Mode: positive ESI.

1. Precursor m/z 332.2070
m_z: 93.0700; i: 43.5; ion: C7H9+
m_z: 126.0915; i: 36.9
m_z: 133.1014; i: 85.5; ion: C10H13+
m_z: 151.1118; i: 100.0; ion: C10H15O+
m_z: 169.1223; i: 85.4; ion: C10H17O2+
m_z: 219.1384; i: 24.9; ion: C14H19O2+
m_z: 225.1123; i: 19.8
m_z: 265.1439; i: 20.3; ion: C15H21O4+ (CH9NO2 lost)
m_z: 279.1593; i: 74.8; ion: C16H23O4+ (2 H2O + NH3 lost)
m_z: 297.1710; i: 45.8; ion: C16H25O5+ (H2O + NH3 lost)
The ion is C16H30NO6+. (p = 0.91). Retention 7.4 min.

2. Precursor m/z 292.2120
m_z: 81.0702; i: 17.1; ion: C6H9+
m_z: 95.0857; i: 35.4; ion: C7H11+
m_z: 111.0442; i: 24.2; ion: C6H7O2+
m_z: 115.0755; i: 100.0; ion: C6H11O2+
m_z: 143.0704; i: 18.5; ion: C7H11O3+
m_z: 151.1483; i: 16.4; ion: C11H19+
m_z: 161.0810; i: 22.0; ion: C7H13O4+
m_z: 169.1590; i: 17.4; ion: C11H21O+
m_z: 199.1330; i: 30.2; ion: C11H19O3+ (C3H11NO2 lost)
m_z: 243.1594; i: 18.0; ion: C13H23O4+ (CH7NO lost)
The ion is C14H30NO5+. (p = 0.96). Retention 8.2 min.

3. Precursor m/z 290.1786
m_z: 133.1014; i: 6.6; ion: C10H13+
m_z: 147.1170; i: 7.2; ion: C11H15+
m_z: 149.1327; i: 6.6; ion: C11H17+
m_z: 161.1326; i: 5.1; ion: C12H17+
m_z: 189.1640; i: 32.9; ion: C14H21+
m_z: 191.1796; i: 8.6; ion: C14H23+ (H5NO3S lost)
m_z: 207.1747; i: 8.5; ion: C14H23O+ (H5NO2S lost)
m_z: 255.1415; i: 12.9; ion: C14H23O2S+ (H2O + NH3 lost)
m_z: 273.1522; i: 100.0; ion: C14H25O3S+ (NH3 lost)
m_z: 290.1800; i: 8.1; ion: C14H28NO3S+ (precursor)
Ion C14H28NO3S+, likely [M+NH4]+ of C14H24O3S; structure open. (p = 0.97). Retention 8.5 min.

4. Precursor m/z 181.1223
m_z: 79.0545; i: 13.5; ion: C6H7+
m_z: 85.0286; i: 9.3; ion: C4H5O2+ (C7H12 lost)
m_z: 93.0700; i: 20.4; ion: C7H9+ (C4H8O2 lost)
m_z: 105.0701; i: 21.6; ion: C8H9+ (C3H8O2 lost)
m_z: 107.0857; i: 100.0; ion: C8H11+ (C3H6O2 lost)
m_z: 121.1013; i: 92.7; ion: C9H13+ (C2H4O2 lost)
m_z: 123.0806; i: 5.2; ion: C8H11O+ (C3H6O lost)
m_z: 131.0856; i: 6.0; ion: C10H11+ (CH6O2 lost)
m_z: 149.0963; i: 52.0; ion: C10H13O+ (CH4O lost)
m_z: 181.1224; i: 22.4; ion: C11H17O2+ (precursor)
The ion is C11H17O2+. (p = 1.00). Retention 7.7 min.

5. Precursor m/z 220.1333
m_z: 98.0965; i: 23.3; ion: C6H12N+
m_z: 107.0492; i: 31.2; ion: C7H7O+
m_z: 114.0915; i: 100.0; ion: C6H12NO+
m_z: 126.0914; i: 74.8; ion: C7H12NO+ (C6H6O lost)
m_z: 220.1334; i: 34.1; ion: C13H18NO2+ (precursor)
Ion C13H18NO2+, likely [M+H]+ of C13H17NO2; structure open. (p = 0.97). Retention 7.6 min.

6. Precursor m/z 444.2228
m_z: 105.0336; i: 24.0; ion: C7H5O+
m_z: 111.0442; i: 4.9; ion: C6H7O2+
m_z: 149.0600; i: 100.0; ion: C9H9O2+
m_z: 155.0704; i: 16.4; ion: C8H11O3+
m_z: 173.0811; i: 9.9; ion: C8H13O4+
m_z: 211.0966; i: 8.7; ion: C11H15O4+
m_z: 217.1074; i: 13.1; ion: C10H17O5+
m_z: 261.1336; i: 8.8; ion: C12H21O6+
Ion C21H34NO9+, likely [M+NH4]+ of C21H30O9; structure open. (p = 1.00). Retention 8.1 min.
Chance of each structure for C21H30O9 [M+NH4]+: O=C(CCCCC(=O)OCCOCCOC(=O)c1ccccc1)OCCOCCO (in silico) 0.13 | O=C(O)CCCCC(=O)OCCOCCOCCOCCOC(=O)c1ccccc1 0.08 | not listed 0.79

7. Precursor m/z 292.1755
m_z: 81.0701; i: 24.7; ion: C6H9+
m_z: 95.0856; i: 51.2; ion: C7H11+
m_z: 109.1014; i: 20.1; ion: C8H13+
m_z: 111.0442; i: 23.5; ion: C6H7O2+
m_z: 115.0755; i: 100.0; ion: C6H11O2+
m_z: 143.0705; i: 23.4; ion: C7H11O3+
m_z: 151.1484; i: 28.3; ion: C11H19+
m_z: 161.0811; i: 21.6; ion: C7H13O4+
m_z: 169.1589; i: 26.4; ion: C11H21O+
m_z: 199.1330; i: 36.4; ion: C11H19O3+ (C2H7NO3 lost)
Ion C13H26NO6+, likely [M+NH4]+ of C13H22O6; structure open. (p = 0.94). Retention 8.2 min.

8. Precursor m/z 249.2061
m_z: 97.1013; i: 17.9; ion: C7H13+
m_z: 115.1119; i: 100.0; ion: C7H15O+
m_z: 117.0911; i: 47.5; ion: C6H13O2+
m_z: 119.0857; i: 12.6; ion: C9H11+
m_z: 133.1013; i: 8.3; ion: C10H13+
m_z: 173.1327; i: 12.0
m_z: 173.1538; i: 69.2; ion: C10H21O2+ (C3H8O2 lost)
m_z: 189.1638; i: 15.6
m_z: 207.1746; i: 14.9
m_z: 231.1746; i: 33.0
Ion C13H29O4+, likely [M+H]+ of C13H28O4; structure open. (p = 0.93). Retention 8.2 min.

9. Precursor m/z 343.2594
m_z: 88.1124; i: 12.9; ion: C5H14N+
m_z: 96.0808; i: 16.4; ion: C6H10N+
m_z: 114.0914; i: 43.8; ion: C6H12NO+
m_z: 129.0910; i: 16.4; ion: C7H13O2+
m_z: 170.1539; i: 61.2; ion: C10H20NO+
m_z: 198.1489; i: 100.0; ion: C11H20NO2+
m_z: 206.1173; i: 21.4
m_z: 224.1282; i: 24.8
m_z: 256.1548; i: 33.0; ion: C13H22NO4+ (C5H13N lost)
m_z: 343.2577; i: 49.5; ion: C18H35N2O4+ (precursor)
Ion C18H35N2O4+, likely [M+H]+ of C18H34N2O4; structure open. Class: Fatty Acyls. (p = 0.93). Retention 7.4 min.

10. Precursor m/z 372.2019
m_z: 111.0442; i: 28.2; ion: C6H7O2+
m_z: 121.0649; i: 29.9; ion: C8H9O+
m_z: 155.0704; i: 49.9; ion: C8H11O3+
m_z: 165.0549; i: 8.0; ion: C9H9O3+
m_z: 173.0811; i: 43.3; ion: C8H13O4+
m_z: 203.1071; i: 14.0; ion: C13H15O2+
m_z: 217.1073; i: 100.0; ion: C10H17O5+
m_z: 231.1017; i: 9.0
m_z: 249.1123; i: 11.6
m_z: 293.1379; i: 7.5; ion: C16H21O5+ (C2H9NO2 lost)
Ion C18H30NO7+, likely [M+NH4]+ of C18H26O7; structure open. (p = 1.00). Retention 8.3 min.
Chance of each structure for C18H26O7 [M+NH4]+: O=C(CCCCC(=O)OCCOc1ccccc1)OCCOCCO (in silico) 0.17 | not listed 0.83

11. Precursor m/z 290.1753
m_z: 98.0965; i: 41.7; ion: C6H12N+
m_z: 117.0699; i: 12.5; ion: C9H9+
m_z: 126.0914; i: 100.0; ion: C7H12NO+
m_z: 145.0648; i: 42.3; ion: C10H9O+
m_z: 177.0911; i: 38.4; ion: C11H13O2+
The ion is C17H24NO3+. (p = 0.99). Retention 7.8 min.

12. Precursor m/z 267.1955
m_z: 133.1012; i: 8.4; ion: C10H13+
m_z: 157.1013; i: 10.3
m_z: 161.1326; i: 8.5; ion: C12H17+
m_z: 171.1169; i: 11.8; ion: C13H15+ (C3H12O3 lost)
m_z: 173.1326; i: 8.2; ion: C13H17+ (C3H10O3 lost)
m_z: 175.1119; i: 11.9
m_z: 213.1638; i: 87.1; ion: C16H21+ (3 H2O lost)
m_z: 231.1745; i: 33.2; ion: C16H23O+ (2 H2O lost)
m_z: 249.1850; i: 66.2; ion: C16H25O2+ (H2O lost)
m_z: 267.1957; i: 100.0; ion: C16H27O3+ (precursor)
Level 3: related to the [M+H-H2O]+ ion of aphidicolin, CC1(CO)C(O)CCC2(C)C1CCC1CC3CC12CCC3(O)CO, with -C4H6 (-54.0470 Da). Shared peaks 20, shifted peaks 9. Ion formula C16H27O3+. The scaffold is a hypothesis. Retention 7.5 min.

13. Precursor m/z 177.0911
m_z: 91.0542; i: 10.2; ion: C7H7+ (C4H6O2 lost)
m_z: 105.0337; i: 12.4; ion: C7H5O+ (C4H8O lost)
m_z: 117.0700; i: 89.7; ion: C9H9+ (C2H4O2 lost)
m_z: 128.9510; i: 8.4
m_z: 131.0858; i: 19.4; ion: C10H11+ (CH2O2 lost)
m_z: 135.0808; i: 11.4; ion: C9H11O+ (C2H2O lost)
m_z: 145.0650; i: 68.6; ion: C10H9O+ (CH4O lost)
m_z: 149.0238; i: 9.3
m_z: 159.0807; i: 36.8; ion: C11H11O+ (H2O lost)
m_z: 177.0911; i: 100.0; ion: C11H13O2+ (precursor)
The ion is C11H13O2+. (p = 1.00). Retention 7.9 min.

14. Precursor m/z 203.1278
m_z: 83.0857; i: 100.0; ion: C6H11+
m_z: 93.0700; i: 5.7; ion: C7H9+
m_z: 111.0443; i: 5.7; ion: C6H7O2+ (C4H12O2 lost)
m_z: 111.0806; i: 84.8; ion: C7H11O+ (C3H8O3 lost)
m_z: 129.0910; i: 7.4; ion: C7H13O2+ (C3H6O2 lost)
m_z: 139.0755; i: 49.7; ion: C8H11O2+ (C2H8O2 lost)
m_z: 143.1068; i: 19.6; ion: C8H15O2+ (C2H4O2 lost)
m_z: 157.0862; i: 44.4; ion: C8H13O3+ (C2H6O lost)
m_z: 171.1017; i: 9.3; ion: C9H15O3+ (CH4O lost)
m_z: 189.1123; i: 84.0; ion: C9H17O4+ (CH2 lost)
Ion C10H19O4+, likely [M+H]+ of C10H18O4; structure open. (p = 0.99). Retention 8.4 min.
Chance of each structure for C10H18O4 [M+H]+: 8-ethoxy-8-oxooctanoic acid, CCOC(=O)CCCCCCC(=O)O 0.18 | Dimethyl suberate, COC(=O)CCCCCCC(=O)OC 0.13 | Sebacic acid, O=C(O)CCCCCCCCC(=O)O 0.09 | COC(=O)CCCCCCCC(=O)O 0.08 | not listed 0.52

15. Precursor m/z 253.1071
m_z: 85.0650; i: 5.3; ion: C5H9O+
m_z: 87.0442; i: 33.3; ion: C4H7O2+
m_z: 105.0336; i: 24.0; ion: C7H5O+
m_z: 149.0599; i: 100.0; ion: C9H9O2+
Ion C13H17O5+, likely [M+H]+ of C13H16O5; structure open. (p = 0.99). Retention 8.0 min.
Chance of each structure for C13H16O5 [M+H]+: 2-(2-acetyloxyethoxy)ethyl benzoate, CC(=O)OCCOCCOC(=O)c1ccccc1 (in silico) 0.17 | 2-hydroxyethyl 2-(2-phenyl-1,3-dioxolan-2-yl)acetate, O=C(CC1(c2ccccc2)OCCO1)OCCO 0.05 | not listed 0.78

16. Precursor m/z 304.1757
m_z: 119.0857; i: 9.0; ion: C9H11+
m_z: 149.0963; i: 14.0; ion: C10H13O+
m_z: 167.1069; i: 17.7; ion: C10H15O2+
m_z: 177.0911; i: 12.8; ion: C11H13O2+
m_z: 195.1017; i: 88.6; ion: C11H15O3+
m_z: 209.1174; i: 13.5; ion: C12H17O3+ (C2H9NO3 lost)
m_z: 213.1123; i: 16.7; ion: C11H17O4+ (C3H9NO2 lost)
m_z: 237.1124; i: 78.9; ion: C13H17O4+ (CH9NO2 lost)
m_z: 255.1229; i: 17.8; ion: C13H19O5+ (CH7NO lost)
m_z: 269.1386; i: 100.0; ion: C14H21O5+ (H2O + NH3 lost)
The ion is C14H26NO6+. (p = 1.00). Retention 7.4 min.

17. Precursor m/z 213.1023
m_z: 79.0545; i: 12.7; ion: C6H7+
m_z: 93.0700; i: 10.6; ion: C7H9+
m_z: 94.0653; i: 100.0; ion: C6H8N+
m_z: 99.0805; i: 24.2
m_z: 107.0857; i: 9.4
m_z: 149.1326; i: 18.0
m_z: 167.1434; i: 13.5
m_z: 172.1699; i: 31.0
m_z: 195.1383; i: 26.7
m_z: 213.1028; i: 46.5; ion: C13H13N2O+ (precursor)
C13H12N2O, seen as [M+H]+; assigned to 1,3-Diphenylurea, O=C(Nc1ccccc1)Nc1ccccc1. (p = 0.98). Retention 8.5 min.
Chance of each structure for C13H12N2O [M+H]+: 1,3-Diphenylurea, O=C(Nc1ccccc1)Nc1ccccc1 0.98 | not listed 0.02

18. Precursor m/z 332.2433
m_z: 97.1013; i: 9.0; ion: C7H13+
m_z: 107.0857; i: 15.9; ion: C8H11+
m_z: 124.1123; i: 6.8; ion: C8H14N+
m_z: 125.0962; i: 15.2; ion: C8H13O+
m_z: 135.0806; i: 12.5; ion: C9H11O+
m_z: 142.1229; i: 9.1; ion: C8H16NO+
m_z: 152.1073; i: 10.0; ion: C9H14NO+
m_z: 153.0913; i: 11.8; ion: C9H13O2+
m_z: 170.1178; i: 100.0; ion: C9H16NO2+
m_z: 214.1441; i: 56.2; ion: C11H20NO3+
The ion is C17H34NO5+. (p = 0.99). Retention 8.4 min.

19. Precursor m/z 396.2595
m_z: 89.0599; i: 40.1; ion: C4H9O2+
m_z: 107.0704; i: 22.2; ion: C4H11O3+
m_z: 111.0442; i: 22.3; ion: C6H7O2+
m_z: 145.1225; i: 18.5; ion: C8H17O2+
m_z: 155.0704; i: 65.4; ion: C8H11O3+
m_z: 163.1331; i: 68.5; ion: C8H19O3+
m_z: 173.0811; i: 49.9; ion: C8H13O4+
m_z: 199.0966; i: 8.3; ion: C10H15O4+
m_z: 217.1074; i: 100.0; ion: C10H17O5+
m_z: 261.1336; i: 31.5
Ion C18H38NO8+, likely [M+NH4]+ of C18H34O8; structure open. (p = 1.00). Retention 7.9 min.
Chance of each structure for C18H34O8 [M+NH4]+: CCCCOCCOCCOC(=O)CCCCC(=O)OCCOCCO (in silico) 0.19 | not listed 0.81

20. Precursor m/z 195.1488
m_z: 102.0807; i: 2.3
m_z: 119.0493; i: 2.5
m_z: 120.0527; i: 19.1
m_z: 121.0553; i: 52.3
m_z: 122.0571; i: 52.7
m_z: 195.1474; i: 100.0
No confident match or formula. Retention 8.0 min.

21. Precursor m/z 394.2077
m_z: 83.0495; i: 8.8; ion: C5H7O+
m_z: 111.0442; i: 45.7; ion: C6H7O2+
m_z: 115.0755; i: 9.7; ion: C6H11O2+
m_z: 125.0964; i: 8.9; ion: C8H13O+
m_z: 129.0547; i: 22.3; ion: C6H9O3+
m_z: 143.0703; i: 15.8; ion: C7H11O3+
m_z: 161.0814; i: 8.4; ion: C7H13O4+
m_z: 185.0814; i: 9.5; ion: C9H13O4+
m_z: 217.1074; i: 100.0; ion: C10H17O5+
m_z: 359.1707; i: 15.7; ion: C17H27O8+ (H2O + NH3 lost)
Ion C17H32NO9+, likely [M+NH4]+ of C17H28O9; structure open. (p = 0.97). Retention 7.4 min.

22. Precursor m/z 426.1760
m_z: 83.0494; i: 4.9; ion: C5H7O+
m_z: 89.0598; i: 6.2; ion: C4H9O2+
m_z: 99.0440; i: 6.0; ion: C5H7O2+
m_z: 111.0443; i: 11.7; ion: C6H7O2+
m_z: 129.0548; i: 4.5; ion: C6H9O3+
m_z: 155.0704; i: 100.0; ion: C8H11O3+
m_z: 173.0810; i: 38.3; ion: C8H13O4+
m_z: 217.1072; i: 41.8; ion: C10H17O5+
m_z: 261.1335; i: 93.9; ion: C12H21O6+
m_z: 409.1491; i: 25.7; ion: C20H25O9+ (NH3 lost)
Ion C20H28NO9+, likely [M+NH4]+ of C20H24O9; structure open. (p = 0.99). Retention 8.5 min.
Chance of each structure for C20H24O9 [M+NH4]+: O=C1CCCCC(=O)OCCOC(=O)c2ccccc2C(=O)OCCOCCO1 0.42 | O=C1CCCCC(=O)OCCOC(=O)c2cccc(c2)C(=O)OCCOCCO1 0.12 | not listed 0.46

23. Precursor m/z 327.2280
m_z: 98.0965; i: 35.3; ion: C6H12N+
m_z: 114.0915; i: 27.0; ion: C6H12NO+
m_z: 126.0914; i: 100.0; ion: C7H12NO+
Best ion formula, uncertain: C17H31N2O4+. This ion alone may not settle the call. (p = 0.66). Retention 7.4 min.

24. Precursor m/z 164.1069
m_z: 93.0700; i: 11.0; ion: C7H9+ (C3H5NO lost)
m_z: 105.0337; i: 3.2; ion: C7H5O+ (C3H9N lost)
m_z: 106.0369; i: 7.0
m_z: 119.0493; i: 71.9; ion: C8H7O+ (C2H7N lost)
m_z: 164.1072; i: 100.0; ion: C10H14NO+ (precursor)
The ion is C10H14NO+. Class: Benzene and substituted derivatives. (p = 1.00). Retention 7.9 min.

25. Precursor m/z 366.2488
m_z: 89.0598; i: 8.5; ion: C4H9O2+
m_z: 101.0598; i: 16.2; ion: C5H9O2+
m_z: 103.0755; i: 18.9; ion: C5H11O2+
m_z: 109.1013; i: 52.5; ion: C8H13+
m_z: 121.0860; i: 38.4; ion: C5H13O3+
m_z: 155.1068; i: 19.2; ion: C9H15O2+
m_z: 173.1174; i: 23.6; ion: C9H17O3+
m_z: 199.1330; i: 75.0; ion: C11H19O3+
m_z: 229.1437; i: 90.9
m_z: 273.1699; i: 100.0; ion: C14H25O5+ (C3H11NO2 lost)
Ion C17H36NO7+, likely [M+NH4]+ of C17H32O7; structure open. (p = 0.95). Retention 7.6 min.

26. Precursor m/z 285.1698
m_z: 81.0701; i: 24.7; ion: C6H9+
m_z: 93.0701; i: 42.3; ion: C7H9+
m_z: 109.1010; i: 18.6; ion: C8H13+
m_z: 117.0547; i: 100.0; ion: C5H9O3+
m_z: 123.1170; i: 35.1; ion: C9H15+
m_z: 125.0963; i: 31.1; ion: C8H13O+
m_z: 133.1014; i: 83.4; ion: C10H13+
m_z: 151.1119; i: 45.0; ion: C10H15O+
m_z: 253.1435; i: 31.6; ion: C14H21O4+ (CH4O lost)
m_z: 267.1599; i: 28.3; ion: C15H23O4+ (H2O lost)
The ion is C15H25O5+. (p = 1.00). Retention 8.4 min.

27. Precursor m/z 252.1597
m_z: 149.0599; i: 100.0; ion: C9H9O2+
m_z: 179.0704; i: 23.5; ion: C10H11O3+ (C4H11N lost)
m_z: 220.1335; i: 89.3; ion: C13H18NO2+ (CH4O lost)
m_z: 252.1589; i: 46.5; ion: C14H22NO3+ (precursor)
Ion C14H22NO3+, likely [M+H]+ of C14H21NO3; structure open. (p = 1.00). Retention 7.3 min.
Chance of each structure for C14H21NO3 [M+H]+: CCN(CC)C(=O)c1cccc(C(OC)OC)c1 (in silico) 0.14 | N,N-diethyl-4-methoxy-3-(methoxymethyl)benzamide, CCN(CC)C(=O)c1ccc(OC)c(COC)c1 0.04 | not listed 0.82

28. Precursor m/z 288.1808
m_z: 97.1013; i: 10.8; ion: C7H13+
m_z: 107.0856; i: 19.6; ion: C8H11+
m_z: 125.0962; i: 21.0; ion: C8H13O+
m_z: 135.0804; i: 14.1; ion: C9H11O+
m_z: 142.1230; i: 10.1; ion: C8H16NO+
m_z: 153.0910; i: 16.7; ion: C9H13O2+
m_z: 170.1177; i: 100.0; ion: C9H16NO2+
m_z: 200.0707; i: 16.2
m_z: 214.1442; i: 30.9; ion: C11H20NO3+ (C3H6O2 lost)
m_z: 271.1906; i: 9.9
The ion is C14H26NO5+. (p = 0.99). Retention 8.4 min.

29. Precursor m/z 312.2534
m_z: 140.1071; i: 22.4
m_z: 147.1170; i: 10.3; ion: C11H15+
m_z: 158.1177; i: 12.9; ion: C8H16NO2+
m_z: 189.1637; i: 18.5
m_z: 203.1797; i: 12.9; ion: C15H23+
m_z: 207.1747; i: 11.6; ion: C14H23O+
m_z: 221.1903; i: 9.4; ion: C15H25O+ (C3H9NO2 lost)
m_z: 231.1748; i: 26.1; ion: C16H23O+ (C2H11NO2 lost)
m_z: 249.1853; i: 100.0; ion: C16H25O2+ (C2H9NO lost)
m_z: 267.1957; i: 53.1; ion: C16H27O3+ (C2H7N lost)
The ion is C18H34NO3+. (p = 0.99). Retention 8.3 min.

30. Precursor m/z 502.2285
m_z: 111.0442; i: 10.1; ion: C6H7O2+
m_z: 149.0237; i: 10.3; ion: C8H5O3+
m_z: 155.0704; i: 43.5; ion: C8H11O3+
m_z: 187.0967; i: 48.6; ion: C9H15O4+
m_z: 193.0498; i: 24.6; ion: C10H9O4+
m_z: 207.0652; i: 10.1; ion: C11H11O4+
m_z: 237.0756; i: 12.5; ion: C12H13O5+
m_z: 281.1022; i: 100.0; ion: C14H17O6+
m_z: 409.1490; i: 9.0; ion: C20H25O9+ (C3H11NO2 lost)
m_z: 453.1759; i: 57.4; ion: C22H29O10+ (CH7NO lost)
Ion C23H36NO11+, likely [M+NH4]+ of C23H32O11; structure open. Class: Carboxylic acids and derivatives. (p = 0.91). Retention 8.2 min.

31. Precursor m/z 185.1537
m_z: 81.0701; i: 23.8; ion: C6H9+
m_z: 84.9599; i: 15.5
m_z: 85.0650; i: 23.4; ion: C5H9O+
m_z: 93.0700; i: 37.0; ion: C7H9+ (C4H12O2 lost)
m_z: 107.0856; i: 38.7; ion: C8H11+ (C3H10O2 lost)
m_z: 109.1013; i: 100.0; ion: C8H13+ (C3H8O2 lost)
m_z: 121.1013; i: 22.4; ion: C9H13+ (C2H8O2 lost)
m_z: 123.1169; i: 25.2; ion: C9H15+ (C2H6O2 lost)
m_z: 149.1326; i: 49.6; ion: C11H17+ (2 H2O lost)
m_z: 185.1537; i: 73.8; ion: C11H21O2+ (precursor)
Ion C11H21O2+, likely [M+H]+ of C11H20O2; structure open. (p = 0.91). Retention 7.7 min.

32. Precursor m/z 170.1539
m_z: 81.0700; i: 16.0; ion: C6H9+ (C4H11NO lost)
m_z: 95.0856; i: 15.9; ion: C7H11+ (C3H9NO lost)
m_z: 97.0649; i: 18.4; ion: C6H9O+ (C4H11N lost)
m_z: 100.0757; i: 18.7; ion: C5H10NO+ (C5H10 lost)
m_z: 107.0855; i: 19.2; ion: C8H11+ (C2H9NO lost)
m_z: 111.1168; i: 16.7; ion: C8H15+ (C2H5NO lost)
m_z: 124.1199; i: 15.0
m_z: 135.1169; i: 46.8; ion: C10H15+ (H2O + NH3 lost)
m_z: 153.1275; i: 45.3; ion: C10H17O+ (NH3 lost)
m_z: 170.1541; i: 100.0; ion: C10H20NO+ (precursor)
The ion is C10H20NO+. (p = 1.00). Retention 7.5 min.

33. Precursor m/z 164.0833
m_z: 103.0543; i: 7.2; ion: C8H7+ (C2H5O2 lost)
m_z: 104.0622; i: 37.7; ion: C8H8+•
m_z: 106.0370; i: 5.5
m_z: 121.0649; i: 25.2; ion: C8H9O+ (C2H3O lost)
m_z: 131.0493; i: 39.7; ion: C9H7O+ (CH5O lost)
m_z: 132.0576; i: 24.6; ion: C9H8O+•
m_z: 133.0649; i: 27.0; ion: C9H9O+ (CH3O lost)
m_z: 147.0806; i: 6.8; ion: C10H11O+ (HO lost)
m_z: 149.0599; i: 100.0; ion: C9H9O2+ (CH3 lost)
m_z: 164.0834; i: 55.7; ion: C10H12O2+ (precursor)
Level 4: C10H12O2+. Retention 8.2 min.

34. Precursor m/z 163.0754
m_z: 103.0544; i: 19.3; ion: C8H7+ (C2H4O2 lost)
m_z: 105.0337; i: 100.0; ion: C7H5O+ (C3H6O lost)
m_z: 131.0493; i: 53.1; ion: C9H7O+ (CH4O lost)
m_z: 163.0756; i: 36.4; ion: C10H11O2+ (precursor)
The ion is C10H11O2+. (p = 1.00). Retention 8.2 min.

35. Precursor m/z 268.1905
m_z: 96.0809; i: 30.6; ion: C6H10N+
m_z: 98.0966; i: 7.7; ion: C6H12N+
m_z: 109.1014; i: 7.7; ion: C8H13+
m_z: 114.0915; i: 13.8; ion: C6H12NO+
m_z: 119.0857; i: 8.3; ion: C9H11+
m_z: 126.0915; i: 9.4; ion: C7H12NO+
m_z: 137.0962; i: 63.9; ion: C9H13O+
m_z: 233.1541; i: 7.3; ion: C15H21O2+ (H2O + NH3 lost)
m_z: 250.1805; i: 100.0; ion: C15H24NO2+ (H2O lost)
The ion is C15H26NO3+. (p = 1.00). Retention 8.0 min.
Chance of each structure for C15H25NO3 [M+H]+: 2-[1-[(2-oxoazepan-1-yl)methyl]cyclohexyl]acetic acid, O=C(O)CC1(CN2CCCCCC2=O)CCCCC1 0.28 | not listed 0.72

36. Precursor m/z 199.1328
m_z: 79.0545; i: 9.3; ion: C6H7+
m_z: 93.0700; i: 16.0; ion: C7H9+
m_z: 105.0700; i: 19.5; ion: C8H9+ (C3H10O3 lost)
m_z: 107.0856; i: 97.8; ion: C8H11+ (C3H8O3 lost)
m_z: 109.0649; i: 25.9; ion: C7H9O+ (C4H10O2 lost)
m_z: 121.1013; i: 100.0; ion: C9H13+ (C2H6O3 lost)
m_z: 131.0856; i: 11.2; ion: C10H11+ (CH8O3 lost)
m_z: 149.0962; i: 94.6; ion: C10H13O+ (CH6O2 lost)
m_z: 167.1068; i: 26.1; ion: C10H15O2+ (CH4O lost)
m_z: 181.1224; i: 26.6; ion: C11H17O2+ (H2O lost)
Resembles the [M+H]+ spectrum of Methyl jasmonate (CCC=CCC1C(=O)CCC1CC(=O)OC, m/z 225.1485); the precursor differs by -C2H2. 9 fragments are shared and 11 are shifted. So [M+H]+ of C11H18O3. Treat the relationship as a lead only. Retention 7.7 min.

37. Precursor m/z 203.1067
m_z: 77.0060; i: 3.7
m_z: 83.0857; i: 3.3; ion: C6H11+
m_z: 91.0212; i: 2.5
m_z: 97.1013; i: 5.3
m_z: 143.0857; i: 2.2; ion: C11H11+ (C2H4O2 lost)
m_z: 157.1015; i: 2.1; ion: C12H13+ (CH2O2 lost)
m_z: 161.0963; i: 6.6; ion: C11H13O+ (C2H2O lost)
m_z: 175.0755; i: 3.4; ion: C11H11O2+ (C2H4 lost)
m_z: 185.0963; i: 50.7; ion: C13H13O+ (H2O lost)
m_z: 203.1068; i: 100.0; ion: C13H15O2+ (precursor)
The ion is C13H15O2+. (p = 1.00). Retention 7.8 min.

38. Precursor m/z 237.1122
m_z: 75.0445; i: 5.3; ion: C3H7O2+
m_z: 87.0805; i: 4.9; ion: C5H11O+
m_z: 97.0649; i: 51.5; ion: C6H9O+
m_z: 105.0337; i: 50.3; ion: C7H5O+
m_z: 115.0755; i: 100.0; ion: C6H11O2+
m_z: 119.0493; i: 15.0; ion: C8H7O+
m_z: 163.0755; i: 38.5; ion: C10H11O2+ (C3H6O2 lost)
m_z: 192.1384; i: 46.9
m_z: 195.0805; i: 4.4
m_z: 219.1382; i: 5.2
Ion C13H17O4+, likely [M+H]+ of C13H16O4; structure open. (p = 0.98). Retention 8.2 min.

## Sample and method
Source given for the study: environmental samples
Mass spectrometer: Q Exactive
Study design: Environmental dissolved organic matter (DOM) samples were collected from coral reefs in Mo'orea, Polynesia in 2021, apparently in a diel sampling design.
Run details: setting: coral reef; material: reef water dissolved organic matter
Data set: Moorea2021 Diel PearlJam Recharge
Accession: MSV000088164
